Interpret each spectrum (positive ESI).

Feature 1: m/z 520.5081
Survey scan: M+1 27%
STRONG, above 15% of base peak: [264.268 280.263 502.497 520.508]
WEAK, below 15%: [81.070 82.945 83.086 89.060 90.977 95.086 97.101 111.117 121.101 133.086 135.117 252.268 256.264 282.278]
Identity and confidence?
Level 3: Cer 18:1;O2/16:0 | C34H67NO3 | [M+H-H2O]+. RT 0.6 min. Energy setting: 25.
Assigned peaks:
- m/z 81.070 C6H9+
- m/z 83.086 C6H11+
- m/z 95.086 C7H11+
- m/z 97.101 C7H13+
- m/z 121.101 C9H13+
- m/z 135.117 C10H15+
- m/z 252.268 C17H34N+
- m/z 264.268 C18H34N+
- m/z 502.497 C34H64NO+
- m/z 520.508 C34H66NO2+ (precursor)

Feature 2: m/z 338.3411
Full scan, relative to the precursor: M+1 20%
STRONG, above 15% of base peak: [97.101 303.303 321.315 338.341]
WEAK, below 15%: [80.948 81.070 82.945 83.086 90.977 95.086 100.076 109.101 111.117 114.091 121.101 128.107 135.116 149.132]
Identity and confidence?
Ion C22H44NO+, likely [M+H]+ of C22H43NO; structure open. RT 0.6 min. Energy setting: 25.
Assigned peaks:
- m/z 81.070 C6H9+
- m/z 83.086 C6H11+
- m/z 95.086 C7H11+
- m/z 97.101 C7H13+
- m/z 100.076 C5H10NO+
- m/z 109.101 C8H13+
- m/z 111.117 C8H15+
- m/z 114.091 C6H12NO+
- m/z 121.101 C9H13+
- m/z 128.107 C7H14NO+
- m/z 135.116 C10H15+
- m/z 149.132 C11H17+
- m/z 321.315 C22H41O+
- m/z 338.341 C22H44NO+ (precursor)

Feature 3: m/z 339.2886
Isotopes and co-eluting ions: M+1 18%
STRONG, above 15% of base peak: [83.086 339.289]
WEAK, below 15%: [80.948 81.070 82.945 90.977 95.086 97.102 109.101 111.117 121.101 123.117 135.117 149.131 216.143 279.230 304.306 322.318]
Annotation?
Ion formula C21H39O3+; adduct and structure open. RT 0.6 min. Energy setting: 25.
Assigned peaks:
- m/z 81.070 C6H9+
- m/z 83.086 C6H11+
- m/z 95.086 C7H11+
- m/z 97.102 C7H13+
- m/z 109.101 C8H13+
- m/z 111.117 C8H15+
- m/z 121.101 C9H13+
- m/z 123.117 C9H15+
- m/z 135.117 C10H15+
- m/z 339.289 C21H39O3+ (precursor)

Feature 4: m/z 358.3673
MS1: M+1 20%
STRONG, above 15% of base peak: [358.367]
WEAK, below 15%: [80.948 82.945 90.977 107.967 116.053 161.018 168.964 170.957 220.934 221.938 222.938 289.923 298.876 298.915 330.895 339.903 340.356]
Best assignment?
Unassigned. RT 0.7 min. Energy setting: 25.

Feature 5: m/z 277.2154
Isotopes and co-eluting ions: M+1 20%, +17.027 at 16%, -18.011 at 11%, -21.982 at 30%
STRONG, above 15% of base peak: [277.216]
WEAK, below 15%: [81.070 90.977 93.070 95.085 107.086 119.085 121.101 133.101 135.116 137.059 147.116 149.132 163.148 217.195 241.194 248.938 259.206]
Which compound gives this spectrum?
Ion formula C18H29O2+; adduct and structure open. RT 0.7 min. Energy setting: 25.
Assigned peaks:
- m/z 81.070 C6H9+
- m/z 93.070 C7H9+
- m/z 95.085 C7H11+
- m/z 107.086 C8H11+
- m/z 119.085 C9H11+
- m/z 121.101 C9H13+
- m/z 133.101 C10H13+
- m/z 135.116 C10H15+
- m/z 137.059 C8H9O2+
- m/z 147.116 C11H15+
- m/z 149.132 C11H17+
- m/z 163.148 C12H19+
- m/z 217.195 C16H25+
- m/z 259.206 C18H27O+
- m/z 277.216 C18H29O2+ (precursor)

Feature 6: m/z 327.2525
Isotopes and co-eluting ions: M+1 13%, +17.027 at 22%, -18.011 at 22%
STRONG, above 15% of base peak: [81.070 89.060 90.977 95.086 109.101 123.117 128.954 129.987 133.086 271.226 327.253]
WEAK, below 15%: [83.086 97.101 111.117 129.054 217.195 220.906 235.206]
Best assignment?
Ion formula C19H35O4+; adduct and structure open. RT 0.7 min. Energy setting: 25.
Assigned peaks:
- m/z 81.070 C6H9+
- m/z 83.086 C6H11+
- m/z 95.086 C7H11+
- m/z 97.101 C7H13+
- m/z 109.101 C8H13+
- m/z 111.117 C8H15+
- m/z 123.117 C9H15+
- m/z 129.054 C6H9O3+
- m/z 217.195 C16H25+
- m/z 235.206 C16H27O+
- m/z 271.226 C16H31O3+
- m/z 327.253 C19H35O4+ (precursor)

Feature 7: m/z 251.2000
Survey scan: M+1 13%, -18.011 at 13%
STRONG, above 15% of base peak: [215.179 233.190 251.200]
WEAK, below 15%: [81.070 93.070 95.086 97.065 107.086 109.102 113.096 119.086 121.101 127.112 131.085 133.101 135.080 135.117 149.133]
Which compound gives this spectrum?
Ion formula C16H27O2+; adduct and structure open. RT 0.7 min. Energy setting: 25.
Assigned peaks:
- m/z 81.070 C6H9+
- m/z 93.070 C7H9+
- m/z 95.086 C7H11+
- m/z 97.065 C6H9O+
- m/z 107.086 C8H11+
- m/z 109.102 C8H13+
- m/z 113.096 C7H13O+
- m/z 119.086 C9H11+
- m/z 121.101 C9H13+
- m/z 127.112 C8H15O+
- m/z 131.085 C10H11+
- m/z 133.101 C10H13+
- m/z 135.080 C9H11O+
- m/z 135.117 C10H15+
- m/z 149.133 C11H17+
- m/z 215.179 C16H23+
- m/z 233.190 C16H25O+
- m/z 251.200 C16H27O2+ (precursor)

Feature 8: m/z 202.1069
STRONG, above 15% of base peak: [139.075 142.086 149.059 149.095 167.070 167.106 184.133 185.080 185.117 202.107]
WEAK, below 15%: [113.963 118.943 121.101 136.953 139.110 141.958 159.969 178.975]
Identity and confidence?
Ion formula C9H16NO4+; adduct and structure open. RT 0.7 min. Energy setting: 25.
Assigned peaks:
- m/z 139.075 C8H11O2+
- m/z 149.059 C9H9O2+
- m/z 167.070 C9H11O3+
- m/z 185.080 C9H13O4+
- m/z 202.107 C9H16NO4+ (precursor)

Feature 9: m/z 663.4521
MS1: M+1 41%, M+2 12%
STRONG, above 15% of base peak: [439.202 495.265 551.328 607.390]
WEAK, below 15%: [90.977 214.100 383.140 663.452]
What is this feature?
[M+H]+, C42H63O4P, CC(C)(C)c1ccc(OP(=O)(Oc2ccc(C(C)(C)C)cc2C(C)(C)C)Oc2ccc(C(C)(C)C)cc2C(C)(C)C)c(C(C)(C)C)c1, Tris(2,4-di-tert-butylphenyl)phosphate [level 2] Regioisomers cannot be ruled out by MS2. RT 0.7 min. Energy setting: 25.
Assigned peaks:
- m/z 383.140 C22H24O4P+
- m/z 439.202 C26H32O4P+
- m/z 495.265 C30H40O4P+
- m/z 551.328 C34H48O4P+
- m/z 607.390 C38H56O4P+
- m/z 663.452 C42H64O4P+ (precursor)

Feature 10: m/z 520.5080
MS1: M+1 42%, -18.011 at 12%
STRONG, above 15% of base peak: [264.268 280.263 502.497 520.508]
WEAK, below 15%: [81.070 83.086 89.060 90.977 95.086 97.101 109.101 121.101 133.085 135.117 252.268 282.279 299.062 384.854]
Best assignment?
ceramide; Cer 18:1;O2/16:0; C34H67NO3; [M+H-H2O]+. Double-bond positions are not determined. RT 0.7 min. Energy setting: 25.
Assigned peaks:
- m/z 81.070 C6H9+
- m/z 83.086 C6H11+
- m/z 95.086 C7H11+
- m/z 97.101 C7H13+
- m/z 121.101 C9H13+
- m/z 135.117 C10H15+
- m/z 252.268 C17H34N+
- m/z 264.268 C18H34N+
- m/z 280.263 C18H34NO+
- m/z 282.279 C18H36NO+
- m/z 502.497 C34H64NO+
- m/z 520.508 C34H66NO2+ (precursor)

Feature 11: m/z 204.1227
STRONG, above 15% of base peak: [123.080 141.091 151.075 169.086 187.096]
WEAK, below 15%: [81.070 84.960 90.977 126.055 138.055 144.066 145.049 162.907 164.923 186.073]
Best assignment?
Ion formula C9H18NO4+; adduct and structure open. RT 0.7 min. Energy setting: 25.
Assigned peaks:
- m/z 81.070 C6H9+
- m/z 123.080 C8H11O+
- m/z 141.091 C8H13O2+
- m/z 151.075 C9H11O2+
- m/z 169.086 C9H13O3+
- m/z 187.096 C9H15O4+

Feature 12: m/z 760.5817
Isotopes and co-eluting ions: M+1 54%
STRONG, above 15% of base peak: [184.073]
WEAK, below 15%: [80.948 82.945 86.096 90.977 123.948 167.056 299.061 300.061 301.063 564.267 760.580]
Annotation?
PC 34:1, C42H82NO8P, [M+H]+; phosphatidylcholine by its class-specific fragments. RT 0.8 min. Energy setting: 25.
Assigned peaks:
- m/z 184.073 C5H15NO4P+
- m/z 760.580 C42H83NO8P+ (precursor)

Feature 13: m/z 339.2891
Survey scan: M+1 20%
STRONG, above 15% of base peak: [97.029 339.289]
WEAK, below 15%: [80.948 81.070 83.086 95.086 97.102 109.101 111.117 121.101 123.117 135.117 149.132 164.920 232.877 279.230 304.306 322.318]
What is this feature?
Ion formula C21H39O3+; adduct and structure open. RT 0.8 min. Energy setting: 25.
Assigned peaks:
- m/z 81.070 C6H9+
- m/z 83.086 C6H11+
- m/z 95.086 C7H11+
- m/z 97.029 C5H5O2+
- m/z 97.102 C7H13+
- m/z 109.101 C8H13+
- m/z 111.117 C8H15+
- m/z 121.101 C9H13+
- m/z 123.117 C9H15+
- m/z 135.117 C10H15+
- m/z 149.132 C11H17+
- m/z 339.289 C21H39O3+ (precursor)

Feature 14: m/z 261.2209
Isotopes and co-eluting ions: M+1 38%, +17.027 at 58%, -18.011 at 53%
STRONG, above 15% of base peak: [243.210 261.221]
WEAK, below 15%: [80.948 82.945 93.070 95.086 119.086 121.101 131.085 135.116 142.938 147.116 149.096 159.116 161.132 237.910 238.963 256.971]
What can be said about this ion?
Ion formula C18H29O+; adduct and structure open. RT 0.8 min. Energy setting: 25.
Assigned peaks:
- m/z 93.070 C7H9+
- m/z 95.086 C7H11+
- m/z 119.086 C9H11+
- m/z 121.101 C9H13+
- m/z 131.085 C10H11+
- m/z 135.116 C10H15+
- m/z 147.116 C11H15+
- m/z 149.096 C10H13O+
- m/z 159.116 C12H15+
- m/z 161.132 C12H17+
- m/z 243.210 C18H27+
- m/z 261.221 C18H29O+ (precursor)

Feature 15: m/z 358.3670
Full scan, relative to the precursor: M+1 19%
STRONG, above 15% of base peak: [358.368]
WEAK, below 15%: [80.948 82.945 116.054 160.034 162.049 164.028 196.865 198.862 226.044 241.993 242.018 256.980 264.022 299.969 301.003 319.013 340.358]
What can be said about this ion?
Not annotated. RT 0.8 min. Energy setting: 25.

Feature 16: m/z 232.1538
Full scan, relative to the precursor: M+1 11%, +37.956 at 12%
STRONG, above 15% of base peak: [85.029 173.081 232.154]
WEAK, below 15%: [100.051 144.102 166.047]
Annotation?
Level 3: CAR 4:0 | C11H21NO4 | [M+H]+. Branching and the place of the chain on the backbone are not determined. RT 0.8 min. Energy setting: 25.
Assigned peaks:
- m/z 85.029 C4H5O2+
- m/z 173.081 C8H13O4+
- m/z 232.154 C11H22NO4+ (precursor)

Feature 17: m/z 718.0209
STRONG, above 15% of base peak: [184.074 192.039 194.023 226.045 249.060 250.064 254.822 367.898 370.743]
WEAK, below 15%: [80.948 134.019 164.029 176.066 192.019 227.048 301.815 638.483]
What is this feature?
No confident match or formula. RT 0.8 min. Energy setting: 25.

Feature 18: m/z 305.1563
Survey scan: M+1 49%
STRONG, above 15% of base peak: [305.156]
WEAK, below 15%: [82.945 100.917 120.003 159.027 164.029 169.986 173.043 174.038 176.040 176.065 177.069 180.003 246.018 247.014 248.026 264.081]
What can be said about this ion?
No annotation. RT 0.8 min. Energy setting: 25.

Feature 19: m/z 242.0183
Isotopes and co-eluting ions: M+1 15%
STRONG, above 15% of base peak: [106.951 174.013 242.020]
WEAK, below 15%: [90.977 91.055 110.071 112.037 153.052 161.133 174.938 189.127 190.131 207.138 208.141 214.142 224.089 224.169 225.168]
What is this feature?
No annotation. RT 0.9 min. Energy setting: 25.

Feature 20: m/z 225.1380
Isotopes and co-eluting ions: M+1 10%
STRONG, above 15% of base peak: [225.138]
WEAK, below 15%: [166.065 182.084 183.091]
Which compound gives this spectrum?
Ion C15H17N2+, likely [M+H]+ of C15H16N2; structure open. RT 0.9 min. Energy setting: 25.
Assigned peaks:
- m/z 166.065 C12H8N+
- m/z 183.091 C12H11N2+
- m/z 225.138 C15H17N2+ (precursor)

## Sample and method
Sample origin: Homo sapiens
Mass spectrometer: ABI Sciex 6600 TripleTOF
Material: Cultured cells
Strain: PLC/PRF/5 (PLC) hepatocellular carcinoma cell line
Genotype: circLARP2 knockout
Sample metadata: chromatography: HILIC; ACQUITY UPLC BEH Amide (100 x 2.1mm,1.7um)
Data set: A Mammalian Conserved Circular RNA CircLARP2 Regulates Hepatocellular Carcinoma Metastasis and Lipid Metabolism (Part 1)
